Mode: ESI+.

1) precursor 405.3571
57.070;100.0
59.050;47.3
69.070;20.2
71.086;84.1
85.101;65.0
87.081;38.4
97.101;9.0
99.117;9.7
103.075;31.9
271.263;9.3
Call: Likely formula C23H48O5 ([M+H]+, ion C23H49O5+). It comes off at 8.8 min.
Peak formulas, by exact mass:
  271.263 C17H35O2+ loss of C6H14O3
  103.075 C5H11O2+
  99.117 C7H15+
  97.101 C7H13+
  87.081 C5H11O+
  85.101 C6H13+
  71.086 C5H11+
  69.070 C5H9+
  59.050 C3H7O+
  57.070 C4H9+

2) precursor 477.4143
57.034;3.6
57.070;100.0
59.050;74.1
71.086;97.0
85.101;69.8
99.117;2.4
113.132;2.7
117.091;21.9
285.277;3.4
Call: Likely formula C27H56O6 ([M+H]+, ion C27H57O6+). Class: Organooxygen compounds. It comes off at 9.3 min.
Candidates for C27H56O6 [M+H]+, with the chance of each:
  CCCCCCCCCCCCOCC(C)OCC(C)OCC(C)OCC(C)OCC(C)O (in silico): 0.16
  CCCCCCCCCCCCOC(C)COC(C)COC(C)COC(C)COC(C)CO: 0.16
  other: 0.68
Peak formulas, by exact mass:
  117.091 C6H13O2+
  85.101 C6H13+
  71.086 C5H11+
  59.050 C3H7O+
  57.070 C4H9+

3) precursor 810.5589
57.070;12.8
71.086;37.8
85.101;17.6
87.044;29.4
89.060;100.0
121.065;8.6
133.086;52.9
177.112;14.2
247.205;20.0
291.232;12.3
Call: Likely formula C41H76O14 ([M+NH4]+, ion C41H80NO14+). Class: Phenol ethers. It comes off at 7.6 min.
Candidates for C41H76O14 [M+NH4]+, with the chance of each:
  CCCCCCCCCc1ccc(OCCOCCOCCOCCOCCOCCOCCOCCOCCOCCOCCOCCOCCO)cc1: 0.46
  CCCCCCC(C)(C)c1ccc(OCCOCCOCCOCCOCCOCCOCCOCCOCCOCCOCCOCCOCCO)cc1: 0.07
  CCC(C)CCC(CC)c1ccc(OCCOCCOCCOCCOCCOCCOCCOCCOCCOCCOCCOCCOCCO)cc1: 0.05
  CCCCCC(C)(CC)c1ccc(OCCOCCOCCOCCOCCOCCOCCOCCOCCOCCOCCOCCOCCO)cc1: 0.04
  other: 0.38
Peak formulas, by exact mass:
  291.232 C19H31O2+
  247.205 C17H27O+
  177.112 C8H17O4+
  133.086 C6H13O3+
  121.065 C8H9O+
  89.060 C4H9O2+
  87.044 C4H7O2+
  85.101 C6H13+
  71.086 C5H11+
  57.070 C4H9+

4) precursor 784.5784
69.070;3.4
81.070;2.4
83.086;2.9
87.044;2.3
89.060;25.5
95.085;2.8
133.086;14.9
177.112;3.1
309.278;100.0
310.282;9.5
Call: Likely formula C40H78O13 ([M+NH4]+, ion C40H82NO13+). It comes off at 8.8 min.
Candidates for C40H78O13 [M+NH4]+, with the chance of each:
  CCCCCCCCC=CCCCCCCCC(=O)OCCOCCOCCOCCOCCOCCOCCOCCOCCOCCOCCO (in silico): 0.20
  other: 0.80
Peak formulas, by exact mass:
  309.278 C20H37O2+
  133.086 C6H13O3+
  89.060 C4H9O2+

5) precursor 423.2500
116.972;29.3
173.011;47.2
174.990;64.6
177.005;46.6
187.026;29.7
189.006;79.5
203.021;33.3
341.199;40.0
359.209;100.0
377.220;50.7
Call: No confident match or formula. It comes off at 9.2 min.

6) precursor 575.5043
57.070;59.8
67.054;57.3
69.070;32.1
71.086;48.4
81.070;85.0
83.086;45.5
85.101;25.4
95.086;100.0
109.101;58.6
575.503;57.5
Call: The ion is C37H67O4+. Class: Glycerolipids. It comes off at 9.8 min.
Peak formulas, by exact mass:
  575.503 precursor
  109.101 C8H13+
  95.086 C7H11+
  85.101 C6H13+
  83.086 C6H11+
  81.070 C6H9+
  71.086 C5H11+
  69.070 C5H9+
  67.054 C5H7+
  57.070 C4H9+

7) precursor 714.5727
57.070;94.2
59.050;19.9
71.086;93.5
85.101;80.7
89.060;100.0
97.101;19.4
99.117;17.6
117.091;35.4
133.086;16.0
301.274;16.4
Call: Likely formula C37H76O11 ([M+NH4]+, ion C37H80NO11+). Class: Organooxygen compounds. It comes off at 8.9 min.
Peak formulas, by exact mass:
  301.274 C18H37O3+
  117.091 C6H13O2+
  99.117 C7H15+
  97.101 C7H13+
  85.101 C6H13+
  71.086 C5H11+
  59.050 C3H7O+
  57.070 C4H9+

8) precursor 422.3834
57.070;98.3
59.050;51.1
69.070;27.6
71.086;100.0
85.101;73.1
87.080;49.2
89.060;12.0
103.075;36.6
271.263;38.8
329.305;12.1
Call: Likely formula C23H48O5 ([M+NH4]+, ion C23H52NO5+). It comes off at 8.8 min.
Peak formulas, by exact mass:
  329.305 C20H41O3+ loss of C3H11NO2
  103.075 C5H11O2+
  87.080 C5H11O+
  85.101 C6H13+
  71.086 C5H11+
  69.070 C5H9+
  59.050 C3H7O+
  57.070 C4H9+

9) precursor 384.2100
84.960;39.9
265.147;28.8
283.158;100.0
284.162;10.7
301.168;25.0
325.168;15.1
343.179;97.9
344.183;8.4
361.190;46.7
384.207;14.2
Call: No annotation. It comes off at 7.6 min.

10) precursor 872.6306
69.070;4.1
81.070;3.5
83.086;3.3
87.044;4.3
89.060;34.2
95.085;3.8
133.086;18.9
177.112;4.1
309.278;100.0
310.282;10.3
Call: Likely formula C44H86O15 ([M+NH4]+, ion C44H90NO15+). It comes off at 8.7 min.
Candidates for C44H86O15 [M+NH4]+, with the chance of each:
  CCCCCCCCC=CCCCCCCCC(=O)OCCOCCOCCOCCOCCOCCOCCOCCOCCOCCOCCOCCOCCO (in silico): 0.20
  other: 0.80
Peak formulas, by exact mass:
  309.278 C20H37O2+
  177.112 C8H17O4+
  133.086 C6H13O3+
  89.060 C4H9O2+
  87.044 C4H7O2+
  69.070 C5H9+

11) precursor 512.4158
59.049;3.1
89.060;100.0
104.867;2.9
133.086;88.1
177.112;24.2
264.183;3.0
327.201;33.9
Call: Likely formula C26H54O8 ([M+NH4]+, ion C26H58NO8+). Class: Organooxygen compounds. It comes off at 7.8 min.
Candidates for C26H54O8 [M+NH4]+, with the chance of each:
  Dodecylheptaglycol, CCCCCCCCCCCCOCCOCCOCCOCCOCCOCCOCCO: 0.30
  CCCCCCCCCCC(C)OCCOCCOCCOCCOCCOCCOCCO (in silico): 0.05
  other: 0.65
Peak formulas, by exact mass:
  327.201 C14H31O8+ loss of C12H27N
  177.112 C8H17O4+
  133.086 C6H13O3+
  89.060 C4H9O2+

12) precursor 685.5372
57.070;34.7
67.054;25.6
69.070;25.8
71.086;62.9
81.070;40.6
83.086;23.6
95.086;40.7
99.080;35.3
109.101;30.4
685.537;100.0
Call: Likely formula C41H74O6 ([M+Na]+, ion C41H74NaO6+). Class: Glycerolipids. It comes off at 9.3 min.
Peak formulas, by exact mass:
  685.537 precursor
  109.101 C8H13+
  99.080 C6H11O+
  95.086 C7H11+
  83.086 C6H11+
  81.070 C6H9+
  71.086 C5H11+
  69.070 C5H9+
  67.054 C5H7+
  57.070 C4H9+

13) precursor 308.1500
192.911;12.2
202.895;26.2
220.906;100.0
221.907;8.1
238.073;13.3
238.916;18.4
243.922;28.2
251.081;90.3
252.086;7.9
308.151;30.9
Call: Unknown. It comes off at 7.6 min.

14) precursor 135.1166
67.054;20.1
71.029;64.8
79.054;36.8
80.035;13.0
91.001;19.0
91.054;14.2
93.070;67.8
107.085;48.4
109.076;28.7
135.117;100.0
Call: The ion is C10H15+. It comes off at 7.5 min.
Peak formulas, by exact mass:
  135.117 precursor
  107.085 C8H11+ loss of C2H4
  93.070 C7H9+ loss of C3H6
  91.054 C7H7+ loss of C3H8
  79.054 C6H7+ loss of C4H8
  67.054 C5H7+ loss of C5H8

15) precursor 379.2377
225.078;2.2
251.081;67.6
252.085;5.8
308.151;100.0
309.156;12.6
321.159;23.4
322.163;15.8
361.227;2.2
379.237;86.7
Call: Likely formula C24H30N2O2 ([M+H]+, ion C24H31N2O2+). Class: Anthracenes. It comes off at 9.2 min.
Candidates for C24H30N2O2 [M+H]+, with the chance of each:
  1,4-bis(pentylamino)anthracene-9,10-dione, CCCCCNc1ccc(NCCCCC)c2c1C(=O)c1ccccc1C2=O: 0.48
  1,4-bis(3-methylbutylamino)anthracene-9,10-dione, CC(C)CCNc1ccc(NCCC(C)C)c2c1C(=O)c1ccccc1C2=O: 0.05
  1,4-bis(2-methylbutylamino)anthracene-9,10-dione, CCC(C)CNc1ccc(NCC(C)CC)c2c1C(=O)c1ccccc1C2=O: 0.04
  1,5-bis(pentylamino)anthracene-9,10-dione, CCCCCNc1cccc2c1C(=O)c1cccc(NCCCCC)c1C2=O: 0.03
  other: 0.40
Peak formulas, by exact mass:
  379.237 precursor
  321.159 C20H21N2O2+ loss of C4H10
  308.151 C19H20N2O2+•
  251.081 C15H11N2O2+ loss of C9H20

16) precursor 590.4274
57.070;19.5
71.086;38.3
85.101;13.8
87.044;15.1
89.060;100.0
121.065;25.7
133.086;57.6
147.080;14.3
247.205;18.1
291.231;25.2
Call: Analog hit: Nonoxynol-9 | CCCCCCCCCc1ccc(OCCOCCOCCOCCOCCOCCOCCOCCOCCO)cc1 | [M+NH4]+ | delta -44.0262 | -C2H4O. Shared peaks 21, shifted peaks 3. So [M+NH4]+ of C31H56O9. It comes off at 7.6 min.
Peak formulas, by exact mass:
  291.231 C19H31O2+
  247.205 C17H27O+
  147.080 C10H11O+
  121.065 C8H9O+
  87.044 C4H7O2+
  85.101 C6H13+
  71.086 C5H11+
  57.070 C4H9+

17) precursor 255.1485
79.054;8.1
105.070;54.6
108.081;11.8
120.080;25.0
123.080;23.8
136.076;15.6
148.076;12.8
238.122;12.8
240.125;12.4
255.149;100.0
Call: Likely formula C16H18N2O ([M+H]+, ion C16H19N2O+). It comes off at 7.7 min.
Peak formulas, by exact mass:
  255.149 precursor
  240.125 C15H16N2O+•
  238.122 C16H16NO+ loss of NH3
  148.076 C9H10NO+ loss of C7H9N
  136.076 C8H10NO+ loss of C8H9N
  123.080 C8H11O+ loss of C8H8N2
  120.080 C8H10N+ loss of C8H9NO
  108.081 C7H10N+ loss of C9H9NO
  105.070 C8H9+ loss of C8H10N2O
  79.054 C6H7+ loss of C10H12N2O

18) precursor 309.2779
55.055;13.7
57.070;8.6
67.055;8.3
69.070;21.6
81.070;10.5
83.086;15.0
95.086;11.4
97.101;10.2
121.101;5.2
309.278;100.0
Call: The ion is C20H37O2+. It comes off at 8.5 min.
Peak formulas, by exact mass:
  309.278 precursor
  121.101 C9H13+ loss of C11H24O2
  97.101 C7H13+
  95.086 C7H11+
  83.086 C6H11+
  81.070 C6H9+
  69.070 C5H9+
  67.055 C5H7+
  57.070 C4H9+
  55.055 C4H7+

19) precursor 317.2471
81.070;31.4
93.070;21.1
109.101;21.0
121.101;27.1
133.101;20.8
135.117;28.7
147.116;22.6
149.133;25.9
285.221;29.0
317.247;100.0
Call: The ion is C21H33O2+. It comes off at 8.0 min.
Peak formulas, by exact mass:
  317.247 precursor
  285.221 C20H29O+ loss of CH4O
  149.133 C11H17+ loss of C10H16O2
  147.116 C11H15+ loss of C10H18O2
  135.117 C10H15+ loss of C11H18O2
  133.101 C10H13+ loss of C11H20O2
  121.101 C9H13+ loss of C12H20O2
  109.101 C8H13+
  93.070 C7H9+
  81.070 C6H9+

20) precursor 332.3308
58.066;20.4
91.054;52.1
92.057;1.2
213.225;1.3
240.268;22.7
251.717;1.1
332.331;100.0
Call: The ion is C23H42N+. It comes off at 7.2 min.
Peak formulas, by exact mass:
  332.331 precursor
  240.268 C16H34N+ loss of C7H8
  91.054 C7H7+
  58.066 C3H8N+

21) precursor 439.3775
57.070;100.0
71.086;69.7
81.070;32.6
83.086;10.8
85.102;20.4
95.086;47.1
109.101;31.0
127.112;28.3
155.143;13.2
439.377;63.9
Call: The ion is C27H51O4+. May be an in-source fragment. It comes off at 9.5 min.
Peak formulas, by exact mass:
  439.377 precursor
  155.143 C10H19O+
  127.112 C8H15O+
  109.101 C8H13+
  95.086 C7H11+
  85.102 C6H13+
  83.086 C6H11+
  81.070 C6H9+
  71.086 C5H11+
  57.070 C4H9+

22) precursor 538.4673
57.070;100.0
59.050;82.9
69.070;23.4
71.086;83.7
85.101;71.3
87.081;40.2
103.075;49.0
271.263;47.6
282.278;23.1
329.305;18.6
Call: The ion is C29H64NO7+. It comes off at 9.2 min.
Peak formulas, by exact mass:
  282.278 C18H36NO+
  271.263 C17H35O2+
  103.075 C5H11O2+
  87.081 C5H11O+
  85.101 C6H13+
  71.086 C5H11+
  69.070 C5H9+
  59.050 C3H7O+
  57.070 C4H9+

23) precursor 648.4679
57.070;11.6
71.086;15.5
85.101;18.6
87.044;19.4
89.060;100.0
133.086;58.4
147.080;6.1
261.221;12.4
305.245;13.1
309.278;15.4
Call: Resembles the [M+NH4]+ spectrum of Nonoxynol-9 (CCCCCCCCCc1ccc(OCCOCCOCCOCCOCCOCCOCCOCCOCCO)cc1, m/z 634.4525); the precursor differs by +CH2. 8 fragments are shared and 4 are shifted. Likely C34H62O10, observed as [M+NH4]+. The formula is firmer than the structure. It comes off at 7.9 min.
Peak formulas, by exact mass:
  261.221 C18H29O+
  147.080 C10H11O+
  87.044 C4H7O2+
  85.101 C6H13+
  71.086 C5H11+
  57.070 C4H9+

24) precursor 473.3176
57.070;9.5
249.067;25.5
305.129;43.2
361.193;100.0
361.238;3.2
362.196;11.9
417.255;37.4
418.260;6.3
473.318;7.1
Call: Likely formula C29H45O3P ([M+H]+, ion C29H46O3P+). It comes off at 9.4 min.
Candidates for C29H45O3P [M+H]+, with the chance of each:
  CC(C)(C)c1ccc(OP(C)(=O)Oc2ccc(C(C)(C)C)cc2C(C)(C)C)c(C(C)(C)C)c1: 0.25
  bis(2,4-ditert-butylphenyl) methyl phosphite, COP(Oc1ccc(C(C)(C)C)cc1C(C)(C)C)Oc1ccc(C(C)(C)C)cc1C(C)(C)C: 0.14
  Cc1cc(C(C)(C)C)c(OP(O)Oc2ccc(C(C)(C)C)cc2C(C)(C)C)c(C(C)(C)C)c1: 0.11
  other: 0.50
Peak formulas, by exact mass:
  473.318 precursor
  417.255 C25H38O3P+ loss of C4H8
  361.193 C21H30O3P+ loss of C8H16
  305.129 C17H22O3P+ loss of C12H24
  249.067 C13H14O3P+
  57.070 C4H9+

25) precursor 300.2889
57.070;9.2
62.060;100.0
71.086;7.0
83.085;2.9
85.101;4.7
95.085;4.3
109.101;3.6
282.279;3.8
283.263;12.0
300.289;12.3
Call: Level 2: Palmitoylethanolamide | C18H37NO2 | [M+H]+ | CCCCCCCCCCCCCCCC(=O)NCCO Lipid shorthand: NAE 16:0. Chain, branch and double-bond positions are not determined. (Carboximidic acids and derivatives). It comes off at 8.0 min.
Peak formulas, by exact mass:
  300.289 precursor
  283.263 C18H35O2+ loss of NH3
  282.279 C18H36NO+ loss of H2O
  109.101 C8H13+ loss of C10H25NO2
  95.085 C7H11+
  85.101 C6H13+
  83.085 C6H11+
  71.086 C5H11+
  62.060 C2H8NO+
  57.070 C4H9+

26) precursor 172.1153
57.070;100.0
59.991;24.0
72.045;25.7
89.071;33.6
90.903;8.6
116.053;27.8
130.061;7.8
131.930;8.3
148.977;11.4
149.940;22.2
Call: Likely formula C9H17NS ([M+H]+, ion C9H18NS+). It comes off at 9.1 min.
Candidates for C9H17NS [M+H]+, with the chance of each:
  CC(C)CCCCCN=C=S (in silico): 0.15
  1-isothiocyanato-2,4,4-trimethylpentane, CC(CN=C=S)CC(C)(C)C: 0.09
  2-isothiocyanato-2,4,4-trimethylpentane, CC(C)(C)CC(C)(C)N=C=S: 0.07
  other: 0.69
Peak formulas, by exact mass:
  116.053 C5H10NS+ loss of C4H8
  59.991 CH2NS+ loss of C8H16
  57.070 C4H9+ loss of C5H9NS

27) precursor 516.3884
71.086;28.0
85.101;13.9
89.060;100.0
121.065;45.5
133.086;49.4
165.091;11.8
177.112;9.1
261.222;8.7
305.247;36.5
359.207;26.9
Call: Likely formula C28H50O7 ([M+NH4]+, ion C28H54NO7+). It comes off at 7.9 min.
Candidates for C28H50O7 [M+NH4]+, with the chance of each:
  CCCCCCCCCCc1ccc(OCCOCCOCCOCCOCCOCCO)cc1: 0.15
  other: 0.85
Peak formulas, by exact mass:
  359.207 C18H31O7+ loss of C10H23N
  165.091 C10H13O2+
  121.065 C8H9O+
  85.101 C6H13+
  71.086 C5H11+

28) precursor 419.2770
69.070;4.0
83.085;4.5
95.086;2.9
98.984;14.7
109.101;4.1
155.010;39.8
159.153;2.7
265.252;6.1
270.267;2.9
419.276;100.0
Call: Likely formula C23H40O5 ([M+Na]+, ion C23H40NaO5+). Another ion of the same compound would help confirm this. It comes off at 7.8 min.
Peak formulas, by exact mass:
  419.276 precursor
  265.252 C18H33O+ loss of C5H7NaO4
  109.101 C8H13+
  95.086 C7H11+
  83.085 C6H11+
  69.070 C5H9+

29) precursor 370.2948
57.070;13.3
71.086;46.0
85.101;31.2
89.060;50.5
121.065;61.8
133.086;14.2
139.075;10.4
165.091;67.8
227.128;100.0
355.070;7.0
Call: Likely formula C21H36O4 ([M+NH4]+, ion C21H40NO4+). It comes off at 7.8 min.
Candidates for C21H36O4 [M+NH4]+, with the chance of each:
  CCCCCCC(C)(C)c1ccc(OCCOCCOCCO)cc1: 0.29
  other: 0.71
Peak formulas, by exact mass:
  227.128 C12H19O4+ loss of C9H21N
  165.091 C10H13O2+
  139.075 C8H11O2+
  121.065 C8H9O+
  85.101 C6H13+
  71.086 C5H11+
  57.070 C4H9+

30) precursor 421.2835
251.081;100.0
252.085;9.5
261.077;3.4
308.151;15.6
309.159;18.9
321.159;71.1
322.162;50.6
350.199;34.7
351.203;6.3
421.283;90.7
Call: Likely formula C27H36N2O2 ([M+H]+, ion C27H37N2O2+). Class: Anthracenes. It comes off at 9.7 min.
Candidates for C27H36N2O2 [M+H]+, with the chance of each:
  1-(2-ethylhexylamino)-4-(pentylamino)anthracene-9,10-dione, CCCCCNc1ccc(NCC(CC)CCCC)c2c1C(=O)c1ccccc1C2=O: 0.10
  CCCCCCCCNc1ccc(NCCCCC)c2c1C(=O)c1ccccc1C2=O (in silico): 0.09
  CCCCC(CC)CNc1ccc(NCCC(C)C)c2c1C(=O)c1ccccc1C2=O: 0.09
  other: 0.72
Peak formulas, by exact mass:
  421.283 precursor
  350.199 C22H26N2O2+•
  321.159 C20H21N2O2+ loss of C7H16
  309.159 C19H21N2O2+ loss of C8H16
  308.151 C19H20N2O2+•
  251.081 C15H11N2O2+ loss of C12H26

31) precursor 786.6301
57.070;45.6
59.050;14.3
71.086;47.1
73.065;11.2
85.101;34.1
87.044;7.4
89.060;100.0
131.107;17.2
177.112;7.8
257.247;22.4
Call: Likely formula C41H84O12 ([M+NH4]+, ion C41H88NO12+). Class: Organooxygen compounds. It comes off at 9.3 min.
Candidates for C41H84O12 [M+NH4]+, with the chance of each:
  CCCCCCCCCCCCOCC(C)OCC(C)OCC(C)OCC(C)OCC(C)OCC(C)OCC(C)OCCOCCOCCOCCO (in silico): 0.09
  CCCCCCCCCCCCCCOCC(C)OCC(C)OCC(C)OCC(C)OCC(C)OCCOCCOCCOCCOCCOCCO: 0.07
  CCCCCCCCCCCCCOCC(C)OCC(C)OCC(C)OCC(C)OCC(C)OCC(C)OCCOCCOCCOCCOCCO: 0.07
  other: 0.77
Peak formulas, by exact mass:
  257.247 C16H33O2+
  131.107 C7H15O2+
  87.044 C4H7O2+
  85.101 C6H13+
  73.065 C4H9O+
  71.086 C5H11+
  59.050 C3H7O+
  57.070 C4H9+

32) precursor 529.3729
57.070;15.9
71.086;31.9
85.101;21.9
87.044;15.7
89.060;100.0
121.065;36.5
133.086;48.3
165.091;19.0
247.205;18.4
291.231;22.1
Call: Likely formula C29H52O8 ([M+H]+, ion C29H53O8+). Class: Phenol ethers. It comes off at 7.7 min.
Candidates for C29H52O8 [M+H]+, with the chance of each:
  CCCCCCCCCc1ccc(OCCOCCOCCOCCOCCOCCOCCO)cc1: 0.43
  CCCCCCC(C)(C)c1ccc(OCCOCCOCCOCCOCCOCCOCCO)cc1: 0.05
  CCCCCCCCCc1ccccc1OCCOCCOCCOCCOCCOCCOCCO: 0.03
  other: 0.49
Peak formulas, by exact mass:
  291.231 C19H31O2+
  247.205 C17H27O+
  165.091 C10H13O2+
  121.065 C8H9O+
  87.044 C4H7O2+
  85.101 C6H13+
  71.086 C5H11+
  57.070 C4H9+

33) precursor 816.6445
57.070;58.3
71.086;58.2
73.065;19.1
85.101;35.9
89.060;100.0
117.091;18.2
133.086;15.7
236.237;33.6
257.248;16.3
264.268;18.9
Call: The ion is C42H90NO13+. Class: Organooxygen compounds. It comes off at 9.0 min.
Peak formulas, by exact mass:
  264.268 C18H34N+
  257.248 C16H33O2+
  236.237 C16H30N+
  133.086 C6H13O3+
  117.091 C6H13O2+
  89.060 C4H9O2+
  85.101 C6H13+
  73.065 C4H9O+
  71.086 C5H11+
  57.070 C4H9+

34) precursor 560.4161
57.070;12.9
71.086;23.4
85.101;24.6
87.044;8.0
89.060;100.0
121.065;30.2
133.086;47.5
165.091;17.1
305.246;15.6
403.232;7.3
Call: Likely formula C30H54O8 ([M+NH4]+, ion C30H58NO8+). It comes off at 7.9 min.
Candidates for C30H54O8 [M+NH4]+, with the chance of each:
  CCCCCCCCCCc1ccc(OCCOCCOCCOCCOCCOCCOCCO)cc1 (in silico): 0.14
  CCCCCCCC(C)(C)c1ccc(OCCOCCOCCOCCOCCOCCOCCO)cc1 (in silico): 0.04
  other: 0.82
Peak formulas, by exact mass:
  403.232 C20H35O8+ loss of C10H23N
  305.246 C20H33O2+
  165.091 C10H13O2+
  121.065 C8H9O+
  87.044 C4H7O2+
  85.101 C6H13+
  71.086 C5H11+
  57.070 C4H9+

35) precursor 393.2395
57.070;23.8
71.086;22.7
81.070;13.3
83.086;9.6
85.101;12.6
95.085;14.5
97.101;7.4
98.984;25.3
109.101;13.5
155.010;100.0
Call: The ion is C19H38O6P+. It comes off at 7.7 min.
Candidates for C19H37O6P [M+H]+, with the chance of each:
  CPA(16:0/0:0), CCCCCCCCCCCCCCCC(=O)OCC1COP(=O)(O)O1: 0.30
  other: 0.70
Peak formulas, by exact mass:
  155.010 C3H8O5P+
  109.101 C8H13+
  98.984 H4O4P+
  97.101 C7H13+
  95.085 C7H11+
  85.101 C6H13+
  83.086 C6H11+
  81.070 C6H9+
  71.086 C5H11+
  57.070 C4H9+

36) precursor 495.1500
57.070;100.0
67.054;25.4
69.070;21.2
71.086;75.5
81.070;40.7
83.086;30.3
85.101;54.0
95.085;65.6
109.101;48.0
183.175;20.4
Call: Precursor ion composition C23H27O12+; no structure assigned. It comes off at 8.7 min.
Peak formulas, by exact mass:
  109.101 C8H13+
  95.085 C7H11+
  85.101 C6H13+
  83.086 C6H11+
  81.070 C6H9+
  71.086 C5H11+
  69.070 C5H9+
  67.054 C5H7+
  57.070 C4H9+

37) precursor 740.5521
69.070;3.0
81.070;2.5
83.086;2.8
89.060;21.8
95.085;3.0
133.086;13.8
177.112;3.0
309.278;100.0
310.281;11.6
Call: Likely formula C38H74O12 ([M+NH4]+, ion C38H78NO12+). It comes off at 8.8 min.
Candidates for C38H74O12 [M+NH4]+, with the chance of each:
  CCCCCCCCC=CCCCCCCCC(=O)OCCOCCOCCOCCOCCOCCOCCOCCOCCOCCO (in silico): 0.22
  other: 0.78
Peak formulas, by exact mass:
  309.278 C20H37O2+
  133.086 C6H13O3+
  89.060 C4H9O2+

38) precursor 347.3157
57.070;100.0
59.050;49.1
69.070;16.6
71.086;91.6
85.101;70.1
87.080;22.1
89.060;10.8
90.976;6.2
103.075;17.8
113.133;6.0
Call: Likely formula C20H42O4 ([M+H]+, ion C20H43O4+). It comes off at 8.5 min.
Peak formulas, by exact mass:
  113.133 C8H17+
  103.075 C5H11O2+
  87.080 C5H11O+
  85.101 C6H13+
  71.086 C5H11+
  69.070 C5H9+
  59.050 C3H7O+
  57.070 C4H9+

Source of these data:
Source given for the study: food fermentation metagenome
Instrument: Q Exactive
Preparation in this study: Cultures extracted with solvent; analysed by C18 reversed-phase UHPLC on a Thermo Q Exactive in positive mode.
Treatment: monoculture
Method: C18 RP-UHPLC positive, Q Exactive
Project: cheese cultures - Jan 2018
